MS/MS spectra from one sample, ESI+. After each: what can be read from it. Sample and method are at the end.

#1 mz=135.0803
79.0544 9 C6H7+ (C3H4O lost)
91.0542 15 C7H7+ (C2H4O lost)
93.0699 5 C7H9+ (C2H2O lost)
105.0699 13 C8H9+ (CH2O lost)
107.0855 100 C8H11+ (CO lost)
109.0648 8 C7H9O+ (C2H2 lost)
135.0804 30 C9H11O+ precursor
Call: Ion formula C9H11O+; adduct and structure open. (p = 1.00). RT 5.6 min.

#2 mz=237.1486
67.0546 4 C5H7+ (C9H14O3 lost)
81.0700 8 C6H9+ (C8H12O3 lost)
95.0855 10 C7H11+ (C7H10O3 lost)
107.0856 6 C8H11+ (C6H10O3 lost)
109.1012 6 C8H13+ (C6H8O3 lost)
121.1012 5 C9H13+ (C5H8O3 lost)
135.0804 56 C9H11O+ (C5H10O2 lost)
159.1173 4 C12H15+ (C2H6O3 lost)
177.1274 19 C12H17O+ (C2H4O2 lost)
181.0859 100 C10H13O3+ (C4H8 lost)
191.1432 7 C13H19O+ (CH2O2 lost)
237.1480 56 C14H21O3+ precursor
Call: Ion formula C14H21O3+; adduct and structure open. (p = 0.99). RT 5.6 min.

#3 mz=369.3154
67.0546 8 C5H7+
81.0700 28 C6H9+
93.0699 13 C7H9+
95.0856 29 C7H11+
105.0700 11 C8H9+
107.0855 21 C8H11+
109.1012 24 C8H13+
113.0961 12 C7H13O+
119.0856 16 C9H11+
121.1013 23 C9H13+
123.1169 10 C9H15+
133.1012 16 C10H13+
135.1168 28 C10H15+
145.1013 10 C11H13+
147.1168 20 C11H15+
149.1326 25 C11H17+
159.1169 15 C12H15+
161.1325 22 C12H17+
163.1483 15 C12H19+
173.0708 7
173.1325 11 C13H17+ (C13H24O lost)
175.1481 17 C13H19+ (C13H22O lost)
187.1482 16 C14H19+ (C12H22O lost)
189.1635 15 C14H21+ (C12H20O lost)
201.1638 15 C15H21+ (C11H20O lost)
203.1797 9 C15H23+ (C11H18O lost)
215.1796 24 C16H23+ (C10H18O lost)
217.1952 7 C16H25+ (C10H16O lost)
227.1795 9 C17H23+ (C9H18O lost)
229.1951 11 C17H25+ (C9H16O lost)
241.1950 15 C18H25+ (C8H16O lost)
255.2106 12 C19H27+ (C7H14O lost)
269.2263 8 C20H29+ (C6H12O lost)
325.2888 10
351.3048 67 C26H39+ (H2O lost)
369.3134 100 C26H41O+ precursor
Call: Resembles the [M+H-2H2O]+ spectrum of Lithocholic acid (CC(CCC(=O)O)C1CCC2C3CCC4CC(O)CCC4(C)C3CCC12C, m/z 341.2839); the precursor differs by +C2H4. That gives C26H41O+. The link is tentative. RT 5.6 min.

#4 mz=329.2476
67.0546 19 C5H7+
79.0544 16 C6H7+
81.0701 25 C6H9+
87.0441 9 C4H7O2+
91.0542 22 C7H7+
93.0700 26 C7H9+
95.0856 22 C7H11+
105.0699 21 C8H9+
107.0854 17 C8H11+
109.1012 15 C8H13+
117.0698 24 C9H9+
119.0856 22 C9H11+
121.1012 25 C9H13+
129.0699 12 C10H9+
131.0854 35 C10H11+ (C12H22O2 lost)
133.1010 20 C10H13+ (C12H20O2 lost)
135.1169 13 C10H15+ (C12H18O2 lost)
143.0857 17 C11H11+ (C11H22O2 lost)
145.1012 32 C11H13+ (C11H20O2 lost)
147.1169 16 C11H15+ (C11H18O2 lost)
157.1013 15 C12H13+ (C10H20O2 lost)
159.1169 29 C12H15+ (C10H18O2 lost)
161.1327 13 C12H17+ (C10H16O2 lost)
171.1169 16 C13H15+ (C9H18O2 lost)
173.1325 27 C13H17+ (C9H16O2 lost)
175.1478 11 C13H19+ (C9H14O2 lost)
183.1162 11 C14H15+ (C8H18O2 lost)
185.1326 14 C14H17+ (C8H16O2 lost)
187.1479 17 C14H19+ (C8H14O2 lost)
199.1480 10 C15H19+ (C7H14O2 lost)
201.1640 11 C15H21+ (C7H12O2 lost)
211.1484 10 C16H19+ (C6H14O2 lost)
255.2109 14 C19H27+ (C3H6O2 lost)
293.2259 15 C22H29+ (2 H2O lost)
311.2368 18 C22H31O+ (H2O lost)
329.2470 100 C22H33O2+ precursor
Call: Ion formula C22H33O2+; adduct and structure open. (p = 1.00). RT 5.6 min.

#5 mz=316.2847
121.1012 10 C9H13+ (C9H25NO3 lost)
122.1045 8
256.2635 100 C16H34NO+ (C2H4O2 lost)
298.1883 11
316.2847 36 C18H38NO3+ precursor
Call: Ion formula C18H38NO3+; adduct and structure open. (p = 0.98). RT 5.6 min.

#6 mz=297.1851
81.0701 5 C6H9+
91.0542 3 C7H7+
93.0699 7 C7H9+
95.0855 4 C7H11+
105.0700 6 C8H9+ (C12H16O2 lost)
107.0856 7 C8H11+ (C12H14O2 lost)
109.1013 3 C8H13+ (C12H12O2 lost)
119.0855 14 C9H11+ (C11H14O2 lost)
121.0649 8 C8H9O+ (C12H16O lost)
121.1012 70 C9H13+ (C11H12O2 lost)
131.0856 4 C10H11+ (C10H14O2 lost)
135.0805 8 C9H11O+ (C11H14O lost)
135.1168 3 C10H15+ (C10H10O2 lost)
147.0804 14 C10H11O+ (C10H14O lost)
149.0963 5 C10H13O+ (C10H12O lost)
157.1013 3 C12H13+ (C8H12O2 lost)
163.0754 23 C10H11O2+ (C10H14 lost)
177.0910 18 C11H13O2+ (C9H12 lost)
185.0961 9 C13H13O+ (C7H12O lost)
189.0909 3 C12H13O2+ (C8H12 lost)
199.1114 4 C14H15O+ (C6H10O lost)
203.1065 10 C13H15O2+ (C7H10 lost)
223.0775 5
227.1069 6 C15H15O2+ (C5H10 lost)
237.1639 3 C18H21+ (C2H4O2 lost)
251.0716 12
255.1745 17 C18H23O+ (C2H2O lost)
279.1746 4 C20H23O+ (H2O lost)
281.0558 5
283.0616 20
297.1851 100 C20H25O2+ precursor
Call: Ion formula C20H25O2+; adduct and structure open. (p = 0.96). RT 5.6 min.

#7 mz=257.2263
55.0546 2 C4H7+
67.0546 5 C5H7+ (C14H22 lost)
69.0702 3 C5H9+ (C14H20 lost)
79.0544 3 C6H7+ (C13H22 lost)
81.0700 14 C6H9+ (C13H20 lost)
83.0856 8 C6H11+ (C13H18 lost)
91.0541 3 C7H7+ (C12H22 lost)
93.0699 7 C7H9+ (C12H20 lost)
95.0855 18 C7H11+ (C12H18 lost)
105.0699 6 C8H9+ (C11H20 lost)
107.0855 8 C8H11+ (C11H18 lost)
109.1012 17 C8H13+ (C11H16 lost)
119.0855 6 C9H11+ (C10H18 lost)
121.1011 16 C9H13+ (C10H16 lost)
123.1168 5 C9H15+ (C10H14 lost)
131.0853 2 C10H11+ (C9H18 lost)
133.1011 7 C10H13+ (C9H16 lost)
135.1167 19 C10H15+ (C9H14 lost)
145.1011 3 C11H13+ (C8H16 lost)
147.1168 33 C11H15+ (C8H14 lost)
149.1325 16 C11H17+ (C8H12 lost)
159.1171 2 C12H15+ (C7H14 lost)
161.1324 28 C12H17+ (C7H12 lost)
163.1480 5 C12H19+ (C7H10 lost)
173.1324 3 C13H17+ (C6H12 lost)
175.1481 25 C13H19+ (C6H10 lost)
187.1481 5 C14H19+ (C5H10 lost)
189.1637 4 C14H21+ (C5H8 lost)
201.1636 10 C15H21+ (C4H8 lost)
215.1792 2 C16H23+ (C3H6 lost)
257.2263 100 C19H29+ precursor
Call: Ion formula C19H29+; adduct and structure open. (p = 1.00). RT 5.7 min.

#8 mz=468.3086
60.0812 5 C3H10N+
86.0965 20 C5H12N+
104.1070 98 C5H14NO+
125.0000 8 C2H6O4P+
184.0733 100 C5H15NO4P+
269.1646 10
285.2427 4 C17H33O3+ (C5H14NO4P lost)
450.2977 5 C22H45NO6P+ (H2O lost)
468.3088 15 C22H47NO7P+ precursor
Call: Fragments are those of a lysophosphatidylcholine. Mass fits LPC 14:0, C22H46NO7P, as [M+H]+. Branching and the place of the chain on the backbone are not determined. RT 5.7 min.

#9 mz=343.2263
57.0340 9 C3H5O+
67.0546 13 C5H7+
79.0544 12 C6H7+
81.0701 19 C6H9+
83.0493 10 C5H7O+
91.0542 15 C7H7+
93.0699 17 C7H9+
95.0856 14 C7H11+
97.0650 8 C6H9O+
105.0700 15 C8H9+
107.0854 11 C8H11+
109.0646 16 C7H9O+
117.0698 13 C9H9+
119.0854 12 C9H11+
129.0700 9 C10H9+
131.0856 20 C10H11+
133.1012 18 C10H13+
135.0806 9 C9H11O+
143.0853 13 C11H11+
145.0648 9 C10H9O+ (C12H22O2 lost)
145.1012 18 C11H13+ (C11H18O3 lost)
147.1171 11 C11H15+ (C11H16O3 lost)
149.0962 7 C10H13O+ (C12H18O2 lost)
155.0854 9 C12H11+ (C10H20O3 lost)
157.1008 13 C12H13+ (C10H18O3 lost)
159.1167 10 C12H15+ (C10H16O3 lost)
161.0964 8 C11H13O+ (C11H18O2 lost)
169.1008 13 C13H13+ (C9H18O3 lost)
171.1170 12 C13H15+ (C9H16O3 lost)
173.0963 9 C12H13O+ (C10H18O2 lost)
183.1169 10 C14H15+ (C8H16O3 lost)
187.1111 17 C13H15O+ (C9H16O2 lost)
209.1323 9 C16H17+ (C6H14O3 lost)
307.2061 8 C22H27O+ (2 H2O lost)
325.2172 21 C22H29O2+ (H2O lost)
343.2256 100 C22H31O3+ precursor
Call: Ion formula C22H31O3+; adduct and structure open. (p = 1.00). RT 5.7 min.

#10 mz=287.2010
67.0546 7 C5H7+
69.0702 8 C5H9+
81.0701 19 C6H9+
85.0650 5 C5H9O+
93.0699 10 C7H9+ (C12H18O2 lost)
95.0855 23 C7H11+ (C12H16O2 lost)
105.0699 16 C8H9+ (C11H18O2 lost)
107.0855 22 C8H11+ (C11H16O2 lost)
109.1011 17 C8H13+ (C11H14O2 lost)
119.0856 17 C9H11+ (C10H16O2 lost)
121.1011 14 C9H13+ (C10H14O2 lost)
123.1169 12 C9H15+ (C10H12O2 lost)
131.0856 12 C10H11+ (C9H16O2 lost)
133.1011 15 C10H13+ (C9H14O2 lost)
143.0859 5 C11H11+ (C8H16O2 lost)
145.1012 37 C11H13+ (C8H14O2 lost)
147.1169 13 C11H15+ (C8H12O2 lost)
149.1326 5 C11H17+ (C8H10O2 lost)
157.1011 13 C12H13+ (C7H14O2 lost)
159.1170 30 C12H15+ (C7H12O2 lost)
161.1325 10 C12H17+ (C7H10O2 lost)
171.1168 17 C13H15+ (C6H12O2 lost)
173.1325 14 C13H17+ (C6H10O2 lost)
185.1325 12 C14H17+ (C5H10O2 lost)
187.1480 12 C14H19+ (C5H8O2 lost)
199.1482 9 C15H19+ (C4H8O2 lost)
201.1633 6 C15H21+ (C4H6O2 lost)
213.1280 5 C15H17O+ (C4H10O lost)
213.1638 7 C16H21+ (C3H6O2 lost)
225.1637 7 C17H21+ (C2H6O2 lost)
227.1453 6
227.1793 41 C17H23+ (C2H4O2 lost)
251.1797 7 C19H23+ (2 H2O lost)
269.1901 13 C19H25O+ (H2O lost)
269.2259 8
287.2008 100 C19H27O2+ precursor
Call: Ion formula C19H27O2+; adduct and structure open. (p = 1.00). RT 5.7 min.

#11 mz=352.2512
55.0547 7 C4H7+
57.0704 8 C4H9+
67.0546 9 C5H7+
69.0702 9 C5H9+
70.0653 7 C4H8N+
71.0858 5 C5H11+
81.0700 21 C6H9+
83.0856 9 C6H11+
95.0855 18 C7H11+
97.1012 6 C7H13+
105.9956 11 C2H4NO2S+
109.1013 13 C8H13+
123.1168 6 C9H15+
124.0063 83 C2H6NO3S+
252.2685 17 C17H34N+ (H4O4S lost)
334.2408 100 C17H36NO3S+ (H2O lost)
352.2513 25 C17H38NO4S+ precursor
Call: Ion C17H38NO4S+, likely [M+H]+ of C17H37NO4S; structure open. (p = 0.97). RT 5.7 min.
Candidates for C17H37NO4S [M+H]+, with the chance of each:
30% Capnine, CC(C)CCCCCCCCCCCC(O)C(N)CS(=O)(=O)O
8% CCCCCCCCCCCCCCC(O)C(N)CS(=O)(=O)O (in silico)
62% none of these

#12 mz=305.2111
55.0547 5 C4H7+
67.0546 6 C5H7+
69.0702 5 C5H9+
81.0700 23 C6H9+
93.0700 6 C7H9+
95.0855 15 C7H11+
107.0854 7 C8H11+ (C11H18O3 lost)
109.0648 7 C7H9O+ (C12H20O2 lost)
109.1012 7 C8H13+ (C11H16O3 lost)
111.0440 13 C6H7O2+ (C13H22O lost)
121.1011 7 C9H13+ (C10H16O3 lost)
123.1168 7 C9H15+ (C10H14O3 lost)
125.0597 5 C7H9O2+ (C12H20O lost)
133.1012 4 C10H13+ (C9H16O3 lost)
135.1168 4 C10H15+ (C9H14O3 lost)
137.0597 100 C8H9O2+ (C11H20O lost)
147.1167 6 C11H15+ (C8H14O3 lost)
149.1328 4 C11H17+ (C8H12O3 lost)
161.0959 6 C11H13O+ (C8H16O2 lost)
161.1326 4 C12H17+ (C7H12O3 lost)
165.1274 5 C11H17O+ (C8H12O2 lost)
166.0863 7
175.1118 5 C12H15O+ (C7H14O2 lost)
180.1018 33
245.1649 4
257.1648 5
259.2059 5 C18H27O+ (CH2O2 lost)
305.2112 8 C19H29O3+ precursor
Call: Ion formula C19H29O3+; adduct and structure open. (p = 0.98). RT 5.7 min.

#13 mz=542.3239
60.0812 6 C3H10N+
86.0965 23 C5H12N+
104.1070 47 C5H14NO+
124.9998 8 C2H6O4P+
184.0733 100 C5H15NO4P+
Call: [M+H]+ of LPC 20:5, C28H48NO7P (rule-based lipid annotation). RT 5.7 min.

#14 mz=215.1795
55.0547 1 C4H7+ (C12H16 lost)
67.0546 2 C5H7+ (C11H16 lost)
69.0701 1 C5H9+ (C11H14 lost)
79.0543 2 C6H7+ (C10H16 lost)
81.0700 6 C6H9+ (C10H14 lost)
83.0855 2 C6H11+ (C10H12 lost)
91.0542 2 C7H7+ (C9H16 lost)
93.0699 6 C7H9+ (C9H14 lost)
95.0855 11 C7H11+ (C9H12 lost)
97.1010 1 C7H13+ (C9H10 lost)
105.0699 11 C8H9+ (C8H14 lost)
107.0855 11 C8H11+ (C8H12 lost)
109.1012 6 C8H13+ (C8H10 lost)
117.0699 2 C9H9+ (C7H14 lost)
119.0855 13 C9H11+ (C7H12 lost)
121.1012 10 C9H13+ (C7H10 lost)
123.1167 1 C9H15+ (C7H8 lost)
131.0855 5 C10H11+ (C6H12 lost)
133.1011 16 C10H13+ (C6H10 lost)
135.1168 3 C10H15+ (C6H8 lost)
145.1012 12 C11H13+ (C5H10 lost)
147.1168 5 C11H15+ (C5H8 lost)
159.1169 18 C12H15+ (C4H8 lost)
173.1325 9 C13H17+ (C3H6 lost)
187.1481 4 C14H19+ (C2H4 lost)
197.1321 1
215.1795 100 C16H23+ precursor
Call: Ion formula C16H23+; adduct and structure open. (p = 1.00). RT 5.7 min.

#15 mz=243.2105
55.0547 1 C4H7+ (C14H20 lost)
67.0546 3 C5H7+ (C13H20 lost)
69.0701 1 C5H9+ (C13H18 lost)
79.0544 2 C6H7+ (C12H20 lost)
81.0700 14 C6H9+ (C12H18 lost)
83.0856 1 C6H11+ (C12H16 lost)
91.0542 2 C7H7+ (C11H20 lost)
93.0699 7 C7H9+ (C11H18 lost)
95.0855 16 C7H11+ (C11H16 lost)
97.1011 1 C7H13+ (C11H14 lost)
105.0699 6 C8H9+ (C10H18 lost)
107.0855 9 C8H11+ (C10H16 lost)
109.1012 9 C8H13+ (C10H14 lost)
117.0698 1 C9H9+ (C9H18 lost)
119.0855 6 C9H11+ (C9H16 lost)
121.1011 9 C9H13+ (C9H14 lost)
123.1168 2 C9H15+ (C9H12 lost)
131.0855 4 C10H11+ (C8H16 lost)
133.1011 10 C10H13+ (C8H14 lost)
135.1168 14 C10H15+ (C8H12 lost)
145.1011 5 C11H13+ (C7H14 lost)
147.1168 16 C11H15+ (C7H12 lost)
149.1325 12 C11H17+ (C7H10 lost)
159.1168 6 C12H15+ (C6H12 lost)
161.1325 9 C12H17+ (C6H10 lost)
163.1481 2 C12H19+ (C6H8 lost)
173.1325 8 C13H17+ (C5H10 lost)
175.1481 2 C13H19+ (C5H8 lost)
183.1168 2
187.1481 15 C14H19+ (C4H8 lost)
199.1485 1 C15H19+ (C3H8 lost)
201.1636 6 C15H21+ (C3H6 lost)
210.1404 2
215.1794 2 C16H23+ (C2H4 lost)
225.1639 5
243.2108 100 C18H27+ precursor
Call: Ion formula C18H27+; adduct and structure open. (p = 1.00). RT 5.8 min.

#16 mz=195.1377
55.0547 5 C4H7+ (C8H12O2 lost)
79.0544 7 C6H7+ (C6H12O2 lost)
81.0700 55 C6H9+ (C6H10O2 lost)
93.0699 30 C7H9+ (C5H10O2 lost)
95.0855 17 C7H11+ (C5H8O2 lost)
101.0597 4 C5H9O2+ (C7H10 lost)
107.0855 22 C8H11+ (C4H8O2 lost)
121.0648 4 C8H9O+ (C4H10O lost)
121.1011 7 C9H13+ (C3H6O2 lost)
133.1011 12 C10H13+ (C2H6O2 lost)
135.0806 6 C9H11O+ (C3H8O lost)
135.1167 100 C10H15+ (C2H4O2 lost)
149.1325 13 C11H17+ (CH2O2 lost)
159.1168 12 C12H15+ (2 H2O lost)
177.1273 26 C12H17O+ (H2O lost)
195.1379 13 C12H19O2+ precursor
Call: Ion formula C12H19O2+; adduct and structure open. (p = 1.00). RT 5.8 min.

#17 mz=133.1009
91.0542 26 C7H7+ (C3H6 lost)
105.0699 74 C8H9+ (C2H4 lost)
131.0855 8
133.1011 100 C10H13+ precursor
Call: Ion formula C10H13+; adduct and structure open. (p = 1.00). RT 5.8 min.

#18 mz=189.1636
67.0545 3 C5H7+ (C9H14 lost)
69.0702 2 C5H9+ (C9H12 lost)
79.0543 3 C6H7+ (C8H14 lost)
81.0700 20 C6H9+ (C8H12 lost)
91.0542 5 C7H7+ (C7H14 lost)
93.0699 15 C7H9+ (C7H12 lost)
95.0855 31 C7H11+ (C7H10 lost)
105.0699 12 C8H9+ (C6H12 lost)
107.0855 21 C8H11+ (C6H10 lost)
109.1012 10 C8H13+ (C6H8 lost)
119.0855 13 C9H11+ (C5H10 lost)
121.1011 5 C9H13+ (C5H8 lost)
133.1011 28 C10H13+ (C4H8 lost)
143.0854 2
145.1010 2 C11H13+ (C3H8 lost)
147.1167 16 C11H15+ (C3H6 lost)
161.1324 11 C12H17+ (C2H4 lost)
171.1168 3
189.1637 100 C14H21+ precursor
Call: Ion formula C14H21+; adduct and structure open. (p = 1.00). RT 5.8 min.

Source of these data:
Source given for the study: environmental samples
Acquired on: Q Exactive
Method: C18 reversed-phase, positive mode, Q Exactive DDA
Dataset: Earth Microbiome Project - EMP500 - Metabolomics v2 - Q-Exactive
